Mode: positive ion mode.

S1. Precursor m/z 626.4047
> 50 % at m/z 280.082 [C13H14NO6+].
4–15 % at m/z 95.086 [C7H11+], 144.066 [C6H10NO3+], 163.148 [C12H19+], 191.179 [C14H23+], 218.081 [C12H12NO3+], 236.092 [C12H14NO4+], 564.402, 608.395 [C37H54NO6+], 626.405 [C37H56NO7+ precursor].
Result: Tentative composition C37H56NO7+. (p = 0.65). Eluted at 5.8 min.

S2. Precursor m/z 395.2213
> 50 % at m/z 83.013 [C4H3O2+], 135.080 [C9H11O+], 145.065 [C10H9O+], 147.080 [C10H11O+], 159.080 [C11H11O+], 173.096 [C12H13O+], 227.143 [C16H19O+], 377.211 [C25H29O3+], 395.221 [C25H31O4+ precursor].
15–50 % at m/z 121.065 [C8H9O+], 145.101 [C11H13+], 171.080 [C12H11O+], 199.112 [C14H15O+], 201.127 [C14H17O+].
Result: Ion formula C25H31O4+; adduct and structure open. (p = 0.94). Eluted at 5.7 min.

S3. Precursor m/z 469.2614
> 50 % at m/z 81.070 [C6H9+], 95.086 [C7H11+], 109.101 [C8H13+], 123.117 [C9H15+].
15–50 % at m/z 93.070 [C7H9+], 107.085 [C8H11+], 121.101 [C9H13+], 135.117 [C10H15+], 137.132 [C10H17+], 149.132 [C11H17+], 163.148 [C12H19+], 191.179 [C14H23+], 371.294 [C25H39O2+], 389.305 [C25H41O3+].
Result: Ion formula C25H41O6S+; adduct and structure open. This ion alone may not settle the call. (p = 0.91). Eluted at 5.8 min.

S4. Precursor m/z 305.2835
> 50 % at m/z 163.148 [C12H19+].
15–50 % at m/z 69.070 [C5H9+], 81.070 [C6H9+], 83.086 [C6H11+], 85.065 [C5H9O+], 93.070 [C7H9+], 95.085 [C7H11+], 107.085 [C8H11+], 109.101 [C8H13+], 121.101 [C9H13+], 123.116 [C9H15+], 135.117 [C10H15+], 149.132 [C11H17+], 305.284 [C21H37O+ precursor].
Result: Ion formula C21H37O+; adduct and structure open. (p = 1.00). Eluted at 5.5 min.

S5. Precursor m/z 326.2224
> 50 % at m/z 202.097 [C11H12N3O+], 258.160 [C15H20N3O+].
15–50 % at m/z 189.090 [C10H11N3O+•], 257.152 [C15H19N3O+•], 326.222 [C20H28N3O+ precursor].
4–15 % at m/z 160.076 [C10H10NO+], 171.079.
Result: Ion C20H28N3O+, likely [M+H]+ of C20H27N3O; structure open. (p = 0.82). Eluted at 5.4 min.

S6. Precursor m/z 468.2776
> 50 % at m/z 95.086 [C7H11+], 191.179 [C14H23+], 370.311 [C25H40NO+].
15–50 % at m/z 81.070 [C6H9+], 96.044 [C5H6NO+], 109.101 [C8H13+], 121.101 [C9H13+], 135.117 [C10H15+], 149.132 [C11H17+], 163.148 [C12H19+], 166.122 [C10H16NO+], 184.073 [C9H12O4+•], 192.182, 222.185 [C14H24NO+].
Result: Formula only (level 4): ion C25H42NO5S+; adduct uncertain. Eluted at 5.5 min.

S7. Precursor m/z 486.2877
> 50 % at m/z 81.070 [C6H9+], 95.085 [C7H11+], 109.101 [C8H13+], 123.117 [C9H15+], 137.132 [C10H17+], 371.294, 469.261 [C25H41O6S+].
15–50 % at m/z 107.085 [C8H11+], 121.101 [C9H13+], 135.117 [C10H15+], 149.132 [C11H17+], 191.179 [C14H23+], 195.102 [C11H15O3+], 389.305 [C25H41O3+].
Result: Ion C25H44NO6S+, likely [M+NH4]+ of C25H40O6S; structure open. (p = 0.99). Eluted at 5.8 min.
Structure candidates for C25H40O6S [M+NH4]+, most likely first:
0.07 halisulfate 9, CC1CCC2C(=CCCC2(C)C)C1(C)CCC(CCCC1=CC(=O)OC1)COS(=O)(=O)O
0.05 CC1CCC2C(=CCCC2(C)C)C1(C)CCC(CCCC1=CCOC1=O)COS(=O)(=O)O
0.88 none of these

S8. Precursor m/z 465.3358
> 50 % at m/z 191.179 [C14H23+].
15–50 % at m/z 95.086 [C7H11+], 139.039 [C7H7O3+], 149.132 [C11H17+], 163.148 [C12H19+], 187.075 [C12H11O2+], 465.336 [C31H45O3+ precursor].
4–15 % at m/z 81.070 [C6H9+], 107.085 [C8H11+], 109.101 [C8H13+], 121.101 [C9H13+], 135.117 [C10H15+], 137.132 [C10H17+], 259.133 [C16H19O3+].
Result: Tentative composition C31H45O3+. (p = 0.70). Eluted at 5.8 min.

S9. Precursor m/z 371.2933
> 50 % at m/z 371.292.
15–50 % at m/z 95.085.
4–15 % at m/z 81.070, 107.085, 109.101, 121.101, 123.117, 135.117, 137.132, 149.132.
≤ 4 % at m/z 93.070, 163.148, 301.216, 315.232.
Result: Unknown. Eluted at 5.8 min.

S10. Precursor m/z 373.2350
> 50 % at m/z 373.236 [C21H34NaO4+ precursor].
15–50 % at m/z 245.115 [C13H18NaO3+].
≤ 4 % at m/z 95.086 [C7H11+], 107.086 [C8H11+], 121.101 [C9H13+], 139.037 [C5H8NaO3+], 151.073 [C7H12NaO2+], 326.180, 355.187, 355.226 [C21H32NaO3+].
Result: Ion C21H34NaO4+, likely [M+Na]+ of C21H34O4; structure open. (p = 0.93). Eluted at 5.5 min.

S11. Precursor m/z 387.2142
> 50 % at m/z 387.214 [C21H32NaO5+ precursor].
4–15 % at m/z 369.204 [C21H30NaO4+].
≤ 4 % at m/z 95.085 [C7H11+], 107.086 [C8H11+], 121.101 [C9H13+], 131.085 [C10H11+], 149.133 [C11H17+], 163.148 [C12H19+], 179.070 [C10H11O3+], 205.120 [C11H18NaO2+], 207.061, 231.137 [C13H20NaO2+], 343.223.
Result: Ion C21H32NaO5+, likely [M+Na]+ of C21H32O5; structure open. (p = 0.96). Eluted at 5.4 min.
Structure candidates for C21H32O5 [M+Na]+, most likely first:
0.14 Mycinamicin IV aglycone, CCC1OC(=O)C=CC(C)C(O)C(C)CC(C)C(=O)C=CC=CC1CO
0.10 Galbonolide B, C=C1C=C(C)C(CC)OC(=O)C(C)C(=O)C(O)(CO)CC(C)=CC(C)C1
0.08 Pteridic acid A, CCC1C=CC2(OC1C)OC(C(C)C=CC=CC(=O)O)C(C)C(O)C2C
0.68 none of these

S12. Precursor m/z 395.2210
> 50 % at m/z 135.080 [C9H11O+].
15–50 % at m/z 121.065 [C8H9O+], 161.096 [C11H13O+], 395.221 [C25H31O4+ precursor].
4–15 % at m/z 83.013 [C4H3O2+], 95.085 [C7H11+], 119.085 [C9H11+], 121.101 [C9H13+], 127.039 [C6H7O3+], 147.080 [C10H11O+], 187.111 [C13H15O+], 227.143 [C16H19O+], 269.190 [C19H25O+], 377.211 [C25H29O3+].
Result: Ion formula C25H31O4+; adduct and structure open. (p = 0.98). Eluted at 5.3 min.

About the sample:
Source given for the study: environmental samples
Instrument: Q Exactive
Study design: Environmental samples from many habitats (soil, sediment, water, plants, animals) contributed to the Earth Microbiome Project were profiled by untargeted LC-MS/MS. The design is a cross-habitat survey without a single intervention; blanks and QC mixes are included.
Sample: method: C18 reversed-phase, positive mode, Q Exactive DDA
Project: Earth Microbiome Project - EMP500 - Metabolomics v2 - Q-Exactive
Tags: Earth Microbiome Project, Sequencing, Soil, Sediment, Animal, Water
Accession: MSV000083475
